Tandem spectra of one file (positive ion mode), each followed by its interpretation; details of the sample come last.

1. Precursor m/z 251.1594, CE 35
strong (>30%): 72.081 [C4H10N+] 198.112 [C10H16NO3+]
medium (5-30%): 70.066 [C4H8N+] 84.081 [C5H10N+] 98.984 114.092 [C6H12NO+] 144.927 215.139 [C10H19N2O3+] 216.123 [C10H18NO4+] 234.133 [C10H20NO5+]
Best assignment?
Likely formula C10H22N2O5 ([M+H]+, ion C10H23N2O5+). tR 14.5 min.
Possible structures for C10H22N2O5 [M+H]+ (probability): 0.04 NCCCCNC1C(O)OC(CO)C(O)C1O (in silico); 0.04 NCCCCNC(C=O)C(O)C(O)C(O)CO (in silico); 0.03 NCCCCNCC(=O)C(O)C(O)C(O)CO (in silico); 0.89 none of these

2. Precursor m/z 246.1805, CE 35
strong (>30%): 100.076 [C5H10NO+] 246.181 [C11H24N3O3+ precursor]
medium (5-30%): 58.066 [C3H8N+] 117.102 [C5H13N2O+] 118.086 [C5H12NO2+]
weak (<5%): 60.081 84.081 98.097 128.071 169.097
Annotation?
Likely formula C11H24N3O3 ([M]+, ion C11H24N3O3+). tR 14.6 min.
Possible structures for C11H24N3O3 [M]+ (probability): 0.22 C[N+](C)(C)CC(=O)NCCCCC(N)C(=O)O; 0.12 C[N+](C)(C)CC(=O)NC(CCCCN)C(=O)O (in silico); 0.66 none of these

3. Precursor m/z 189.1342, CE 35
strong (>30%): 84.081 [C5H10N+] 130.086 [C6H12NO2+] 144.113 [C6H14N3O+] 189.134 [C7H17N4O2+ precursor]
medium (5-30%): 60.056 86.097 [C5H12N+] 126.103 [C6H12N3+] 172.108 [C7H14N3O2+]
Annotation?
Level 2: Homoarginine | C7H16N4O2 | [M+H]+ | N=C(N)NCCCCC(N)C(=O)O. tR 14.7 min.

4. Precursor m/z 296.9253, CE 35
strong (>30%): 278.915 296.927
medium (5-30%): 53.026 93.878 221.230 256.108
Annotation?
Not annotated. tR 16.1 min.

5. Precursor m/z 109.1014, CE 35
strong (>30%): 67.055 [C5H7+] 81.070 [C6H9+] 109.101 [C8H13+ precursor]
What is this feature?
Ion formula C8H13+; adduct and structure open. tR 16.2 min.

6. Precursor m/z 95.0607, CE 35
strong (>30%): 95.061 [C5H7N2+ precursor]
medium (5-30%): 67.055 68.050 [C4H6N+]
weak (<5%): 53.902 92.062
What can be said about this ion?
Ion formula C5H7N2+; adduct and structure open. tR 16.6 min.

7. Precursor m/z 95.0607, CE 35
strong (>30%): 95.061 [C5H7N2+ precursor]
medium (5-30%): 67.055 68.050 [C4H6N+]
weak (<5%): 54.035 [C3H4N+] 81.045 [C4H5N2+] 93.071
Annotation?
Likely formula C5H6N2 ([M+H]+, ion C5H7N2+). tR 17.0 min.
Possible structures for C5H6N2 [M+H]+ (probability): 0.37 2-methylpyrazine, Cc1cnccn1; 0.63 none of these

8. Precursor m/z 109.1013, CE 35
strong (>30%): 67.055 [C5H7+] 81.070 [C6H9+] 109.101 [C8H13+ precursor]
What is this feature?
Ion formula C8H13+; adduct and structure open. tR 17.4 min.

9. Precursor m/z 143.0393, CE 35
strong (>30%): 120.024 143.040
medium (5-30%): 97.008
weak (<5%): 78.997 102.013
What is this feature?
No annotation. tR 20.3 min.

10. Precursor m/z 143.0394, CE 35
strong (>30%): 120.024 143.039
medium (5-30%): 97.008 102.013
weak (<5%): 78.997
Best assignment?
Unassigned. tR 22.5 min.

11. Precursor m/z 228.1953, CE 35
strong (>30%): 81.070 [C6H9+] 83.086 [C6H11+] 95.086 [C7H11+] 109.101 [C8H13+]
medium (5-30%): 67.055 [C5H7+] 69.070 [C5H9+] 93.070 [C7H9+] 97.102 [C7H13+] 133.101 [C10H13+] 175.148 [C13H19+]
What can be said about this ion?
Ion formula C13H26NO2+; adduct and structure open. tR 23.1 min.

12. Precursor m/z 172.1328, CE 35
strong (>30%): 67.055 [C5H7+] 109.101 [C8H13+]
medium (5-30%): 83.086 [C6H11+] 95.086 [C7H11+] 126.111 155.107 [C9H15O2+]
weak (<5%): 81.070 [C6H9+] 111.081 119.086 [C9H11+] 137.096 [C9H13O+]
What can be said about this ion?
Ion formula C9H18NO2+; adduct and structure open. tR 23.1 min.

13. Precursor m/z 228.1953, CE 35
strong (>30%): 81.070 [C6H9+] 95.086 [C7H11+] 109.101 [C8H13+]
medium (5-30%): 162.954 225.098
Identity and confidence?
Ion formula C13H26NO2+; adduct and structure open. tR 23.9 min.

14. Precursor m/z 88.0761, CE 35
strong (>30%): 88.076 [C4H10NO+ precursor]
medium (5-30%): 70.066 [C4H8N+]
weak (<5%): 68.050
Which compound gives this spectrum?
Likely formula C4H9NO ([M+H]+, ion C4H10NO+). tR 24.6 min.
Possible structures (probability): 0.09 2-(1-Aziridinyl)ethanol, OCCN1CC1 as [M+H]+; 0.06 Morpholine, C1COCCN1 as [M+H]+; 0.05 Diethanolamine, OCCNCCO as [M+H-H2O]+; 0.04 pyrrolidin-3-ol, OC1CCNC1 as [M+H]+; 0.76 none of these

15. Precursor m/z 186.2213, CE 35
strong (>30%): 57.071 [C4H9+] 71.086 [C5H11+] 186.221 [C12H28N+ precursor]
Identity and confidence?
Ion formula C12H28N+; adduct and structure open. tR 24.6 min.

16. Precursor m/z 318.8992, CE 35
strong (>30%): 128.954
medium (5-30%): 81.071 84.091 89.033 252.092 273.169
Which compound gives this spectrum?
No confident match or formula. tR 25.3 min.

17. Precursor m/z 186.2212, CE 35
strong (>30%): 57.071 [C4H9+] 71.086 [C5H11+] 78.013 85.102 [C6H13+] 186.222 [C12H28N+ precursor]
Annotation?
Ion formula C12H28N+; adduct and structure open. tR 25.4 min.

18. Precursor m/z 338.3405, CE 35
strong (>30%): 69.071 [C5H9+] 71.033 81.070 [C6H9+] 83.086 [C6H11+] 86.061 [C4H8NO+] 97.101 [C7H13+] 111.117 [C8H15+] 121.102 [C9H13+] 135.117 [C10H15+] 239.836
Which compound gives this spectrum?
[M+H]+ of FA 22:1 amide, C22H43NO. tR 26.6 min.

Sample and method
Organism or sample type: Mus musculus
Instrument: Thermo Q Exactive Orbitrap
Preparation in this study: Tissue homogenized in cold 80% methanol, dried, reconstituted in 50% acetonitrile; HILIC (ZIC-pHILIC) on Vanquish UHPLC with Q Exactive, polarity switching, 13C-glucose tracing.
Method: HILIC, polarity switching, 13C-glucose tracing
Genotype: wild type
Material: placenta
Run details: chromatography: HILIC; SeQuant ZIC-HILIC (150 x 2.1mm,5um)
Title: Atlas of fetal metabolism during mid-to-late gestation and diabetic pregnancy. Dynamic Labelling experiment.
